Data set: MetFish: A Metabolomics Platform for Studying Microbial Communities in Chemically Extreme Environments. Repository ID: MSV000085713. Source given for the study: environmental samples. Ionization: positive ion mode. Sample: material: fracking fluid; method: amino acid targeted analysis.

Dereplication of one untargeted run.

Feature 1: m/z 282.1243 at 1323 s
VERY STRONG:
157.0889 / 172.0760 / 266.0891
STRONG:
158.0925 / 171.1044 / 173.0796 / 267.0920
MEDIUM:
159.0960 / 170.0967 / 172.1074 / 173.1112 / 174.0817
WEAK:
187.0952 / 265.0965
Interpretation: Not annotated.

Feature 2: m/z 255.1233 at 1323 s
VERY STRONG:
209.1175 [C12H17O3+ (CH2O2 lost)]
STRONG:
88.0222 / 237.1123
MEDIUM:
57.0706 [C4H9+] / 111.0445 [C6H7O2+] / 153.0549 [C8H9O3+] / 167.9939 / 181.0499 [C9H9O4+ (C4H10O lost)] / 191.1069 [C12H15O2+ (CH2O2 + H2O lost)] / 210.1208
WEAK:
95.0861 / 109.1016 / 121.1015 / 237.1848
Interpretation: Ion C13H19O5+, likely [M+H]+ of C13H18O5; structure open.

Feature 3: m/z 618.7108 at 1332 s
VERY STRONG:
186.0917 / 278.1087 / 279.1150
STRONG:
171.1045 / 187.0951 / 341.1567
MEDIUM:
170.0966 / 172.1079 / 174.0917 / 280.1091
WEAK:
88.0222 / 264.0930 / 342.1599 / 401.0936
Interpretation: Unknown.

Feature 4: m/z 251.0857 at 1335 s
VERY STRONG:
236.0618 [C11H12N2O2S+•] / 251.0852 [C12H15N2O2S+ (precursor)]
MEDIUM:
237.0625
WEAK:
118.0655 / 142.0653 [C10H8N+] / 143.0733 / 146.0603 [C9H8NO+] / 158.0601 / 170.0968 / 171.1041 / 186.0917 [C12H12NO+ (H3NOS lost)] / 204.0484 / 206.0271 / 220.0789
Interpretation: [M+H]+ of C12H14N2O2S: Dansylamide, CN(C)c1cccc2c(S(N)(=O)=O)cccc12, or an isomer much like it.
Possible structures for C12H14N2O2S [M+H]+ (probability): Dansylamide, CN(C)c1cccc2c(S(N)(=O)=O)cccc12 47% | other 53%

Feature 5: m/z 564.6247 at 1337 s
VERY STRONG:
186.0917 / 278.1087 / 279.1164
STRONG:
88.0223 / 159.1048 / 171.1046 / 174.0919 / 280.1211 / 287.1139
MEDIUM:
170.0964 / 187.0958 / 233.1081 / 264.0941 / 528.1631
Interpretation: Not annotated.
